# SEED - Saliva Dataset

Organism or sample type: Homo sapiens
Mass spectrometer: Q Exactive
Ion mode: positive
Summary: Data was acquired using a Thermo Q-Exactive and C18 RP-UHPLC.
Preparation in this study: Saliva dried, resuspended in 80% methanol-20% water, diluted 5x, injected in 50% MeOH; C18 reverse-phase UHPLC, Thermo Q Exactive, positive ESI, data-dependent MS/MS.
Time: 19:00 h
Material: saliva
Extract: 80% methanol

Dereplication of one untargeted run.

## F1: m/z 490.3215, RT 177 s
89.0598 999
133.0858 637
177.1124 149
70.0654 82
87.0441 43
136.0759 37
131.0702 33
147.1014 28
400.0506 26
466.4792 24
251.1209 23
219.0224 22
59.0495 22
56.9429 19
Fragments: 177.1124 C8H17O4+, 133.0858 C6H13O3+, 89.0598 C4H9O2+, 87.0441 C4H7O2+. Ion C21H48NO11+, likely [M+NH4]+ of C21H44O11; structure open. Likely class: Organooxygen compounds.
Possible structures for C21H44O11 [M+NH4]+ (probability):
- COCCOCCOCCOCCOCCOCCOCCOCCOCCOCCO 0.30
- OCCOCCOCCOCCOCCCOCCOCCOCCOCCOCCO (in silico) 0.03
- CC(O)COCCOCCOCCOCCOCCOCCOCCOCCOCCO 0.03
- other 0.64

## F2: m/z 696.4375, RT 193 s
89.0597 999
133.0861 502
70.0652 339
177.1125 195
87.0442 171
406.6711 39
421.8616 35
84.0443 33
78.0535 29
Fragments: 177.1125 C8H17O4+, 133.0861 C6H13O3+, 89.0597 C4H9O2+, 87.0442 C4H7O2+. Ion formula C30H66NO16+; adduct and structure open. Likely class: Organooxygen compounds.

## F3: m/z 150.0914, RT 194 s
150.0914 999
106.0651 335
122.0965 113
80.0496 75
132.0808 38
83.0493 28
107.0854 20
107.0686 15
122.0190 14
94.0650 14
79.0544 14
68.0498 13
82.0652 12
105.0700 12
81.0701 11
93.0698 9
Ion formula C9H12NO+; adduct and structure open.

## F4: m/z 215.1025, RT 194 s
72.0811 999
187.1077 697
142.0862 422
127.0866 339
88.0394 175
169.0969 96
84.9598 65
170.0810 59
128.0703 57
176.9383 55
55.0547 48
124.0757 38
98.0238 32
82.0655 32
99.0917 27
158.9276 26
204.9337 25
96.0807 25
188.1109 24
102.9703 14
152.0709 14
Ion C9H15N2O4+, likely [M+H]+ of C9H14N2O4; structure open.
Possible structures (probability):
- Cairomycin A, CC(C)C1NC(=O)C(CC(=O)O)NC1=O as [M+H]+ 0.06
- Aspartyl-Valine, CC(C)C(NC(=O)C(N)CC(=O)O)C(=O)O as [M+H-H2O]+ 0.06
- other 0.88

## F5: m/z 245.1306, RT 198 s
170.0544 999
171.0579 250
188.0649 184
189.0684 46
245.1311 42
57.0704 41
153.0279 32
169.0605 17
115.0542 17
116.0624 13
Not annotated.

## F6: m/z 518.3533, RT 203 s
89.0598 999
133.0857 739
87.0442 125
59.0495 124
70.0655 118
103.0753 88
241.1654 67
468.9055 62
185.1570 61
Fragment formulas: 133.0857 C6H13O3+, 103.0753 C5H11O2+, 89.0598 C4H9O2+, 87.0442 C4H7O2+, 59.0495 C3H7O+. Ion C23H52NO11+, likely [M+NH4]+ of C23H48O11; structure open. Likely class: Organooxygen compounds.

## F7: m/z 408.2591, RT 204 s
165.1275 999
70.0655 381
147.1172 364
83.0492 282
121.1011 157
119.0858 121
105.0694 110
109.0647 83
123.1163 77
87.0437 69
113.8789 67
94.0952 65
Formula only (level 4): ion C19H38NO8+; adduct uncertain.

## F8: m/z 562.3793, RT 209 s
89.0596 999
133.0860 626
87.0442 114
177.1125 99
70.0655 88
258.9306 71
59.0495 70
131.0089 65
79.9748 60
Ion C25H56NO12+, likely [M+NH4]+ of C25H52O12; structure open. Likely class: Organooxygen compounds.
Possible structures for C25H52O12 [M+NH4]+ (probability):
- CC(C)OCCOCCOCCOCCOCCOCCOCCOCCOCCOCCOCCO 0.06
- CCOCCOCCOCCOCCOCCOCCOCCOCCOCCOCCOCCOC 0.05
- CC(COCCOCCOCCOCCOCCO)OCC(C)OCC(C)OCCOCCOCCO (in silico) 0.04
- other 0.85

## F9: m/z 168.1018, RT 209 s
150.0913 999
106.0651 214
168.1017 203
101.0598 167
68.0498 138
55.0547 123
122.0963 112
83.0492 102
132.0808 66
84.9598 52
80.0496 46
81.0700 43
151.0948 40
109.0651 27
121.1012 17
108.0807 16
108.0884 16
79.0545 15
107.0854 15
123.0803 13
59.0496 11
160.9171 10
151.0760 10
Fragment formulas: 150.0913 C9H12NO+, 106.0651 C7H8N+, 101.0598 C5H9O2+. Ion C9H14NO2+, likely [M+H]+ of C9H13NO2; structure open.
Possible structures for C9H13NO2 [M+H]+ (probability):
- 5-pyrrol-1-ylpentanoic acid, O=C(O)CCCCn1cccc1 0.45
- 3-methyl-4-(1H-pyrrol-2-yl)butanoic acid, CC(CC(=O)O)Cc1ccc[nH]1 0.07
- 3-methyl-4-(1H-pyrrol-3-yl)butanoic acid, CC(CC(=O)O)Cc1cc[nH]c1 0.05
- 3-methyl-4-pyrrol-1-ylbutanoic acid, CC(CC(=O)O)Cn1cccc1 0.04
- other 0.39

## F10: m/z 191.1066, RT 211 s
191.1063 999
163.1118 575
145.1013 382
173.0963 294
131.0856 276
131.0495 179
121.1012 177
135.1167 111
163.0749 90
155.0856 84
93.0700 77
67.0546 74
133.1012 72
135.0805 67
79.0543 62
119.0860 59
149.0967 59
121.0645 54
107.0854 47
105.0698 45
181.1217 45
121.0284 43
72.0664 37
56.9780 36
Peaks explained: 163.1118 C11H15O+, 145.1013 C11H13+. Ion formula C12H15O2+; adduct and structure open.

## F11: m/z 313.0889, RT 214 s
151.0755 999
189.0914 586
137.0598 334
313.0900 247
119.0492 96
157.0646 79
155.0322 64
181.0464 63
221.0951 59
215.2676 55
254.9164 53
Ion C12H18NaO8+, likely [M+Na]+ of C12H18O8; structure open.
Possible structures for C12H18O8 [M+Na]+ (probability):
- COC(=O)CCC(=O)OCCOC(=O)CCC(=O)OC 0.19
- 2-(2-acetyloxypropanoyloxy)ethyl 2-acetyloxypropanoate, CC(=O)OC(C)C(=O)OCCOC(=O)C(C)OC(C)=O 0.18
- 2,3-diacetyloxypropyl 2-acetyloxypropanoate, CC(=O)OCC(COC(=O)C(C)OC(C)=O)OC(C)=O 0.11
- 5-[2-(4-carboxybutanoyloxy)ethoxy]-5-oxopentanoic acid, O=C(O)CCCC(=O)OCCOC(=O)CCCC(=O)O 0.07
- 2-(3-acetyloxypropanoyloxy)ethyl 3-acetyloxypropanoate, CC(=O)OCCC(=O)OCCOC(=O)CCOC(C)=O 0.04
- other 0.41

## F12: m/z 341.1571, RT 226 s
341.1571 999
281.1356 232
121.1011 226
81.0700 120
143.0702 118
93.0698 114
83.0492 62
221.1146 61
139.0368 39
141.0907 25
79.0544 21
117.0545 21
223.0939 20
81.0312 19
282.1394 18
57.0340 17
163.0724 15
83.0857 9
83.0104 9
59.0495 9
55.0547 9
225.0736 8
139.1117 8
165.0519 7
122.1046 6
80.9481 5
Peaks explained: 281.1356 C13H22NaO5+, 143.0702 C7H11O3+, 121.1011 C9H13+, 81.0700 C6H9+. Ion C15H26NaO7+, likely [M+Na]+ of C15H26O7; structure open.

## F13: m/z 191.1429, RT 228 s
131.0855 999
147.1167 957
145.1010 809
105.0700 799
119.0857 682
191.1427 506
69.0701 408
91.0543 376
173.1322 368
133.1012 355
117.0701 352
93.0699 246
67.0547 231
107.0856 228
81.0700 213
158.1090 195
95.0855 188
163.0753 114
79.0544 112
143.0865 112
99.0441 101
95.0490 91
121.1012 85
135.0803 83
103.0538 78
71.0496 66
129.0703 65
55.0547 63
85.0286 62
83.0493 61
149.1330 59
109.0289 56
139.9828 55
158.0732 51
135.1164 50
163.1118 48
Fragment formulas: 147.1167 C11H15+, 145.1010 C11H13+, 131.0855 C10H11+, 105.0700 C8H9+. Ion formula C13H19O+; adduct and structure open.

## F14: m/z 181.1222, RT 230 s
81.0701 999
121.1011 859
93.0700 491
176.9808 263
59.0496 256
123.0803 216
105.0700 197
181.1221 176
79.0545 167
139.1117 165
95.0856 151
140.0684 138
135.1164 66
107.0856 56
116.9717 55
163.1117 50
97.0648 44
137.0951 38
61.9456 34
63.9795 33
Fragment formulas: 121.1011 C9H13+, 93.0700 C7H9+, 81.0701 C6H9+. Ion formula C11H17O2+; adduct and structure open.

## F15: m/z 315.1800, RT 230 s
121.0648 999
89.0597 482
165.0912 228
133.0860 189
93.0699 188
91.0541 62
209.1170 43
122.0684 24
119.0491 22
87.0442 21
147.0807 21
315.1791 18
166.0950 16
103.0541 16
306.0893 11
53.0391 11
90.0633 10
Peaks explained: 121.0648 C8H9O+, 89.0597 C4H9O2+. Ion formula C16H27O6+; adduct and structure open. Likely class: Phenol ethers.

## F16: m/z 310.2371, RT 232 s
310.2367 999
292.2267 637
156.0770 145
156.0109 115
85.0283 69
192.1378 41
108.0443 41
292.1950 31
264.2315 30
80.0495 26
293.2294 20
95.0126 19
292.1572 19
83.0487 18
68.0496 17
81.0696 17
Ion formula probably C18H32NO3+. This ion alone may not settle the call.

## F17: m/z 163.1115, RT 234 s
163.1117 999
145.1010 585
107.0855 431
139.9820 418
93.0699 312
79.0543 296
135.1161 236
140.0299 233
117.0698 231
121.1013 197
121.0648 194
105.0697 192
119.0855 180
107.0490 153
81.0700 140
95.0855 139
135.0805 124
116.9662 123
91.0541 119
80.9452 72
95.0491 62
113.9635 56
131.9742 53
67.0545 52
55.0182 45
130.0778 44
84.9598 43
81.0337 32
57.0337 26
Ion formula C11H15O+; adduct and structure open.

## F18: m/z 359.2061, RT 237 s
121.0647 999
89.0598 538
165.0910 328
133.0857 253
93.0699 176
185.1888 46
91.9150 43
Peaks explained: 121.0647 C8H9O+, 89.0598 C4H9O2+. Ion formula C18H31O7+; adduct and structure open. Likely class: Phenol ethers.
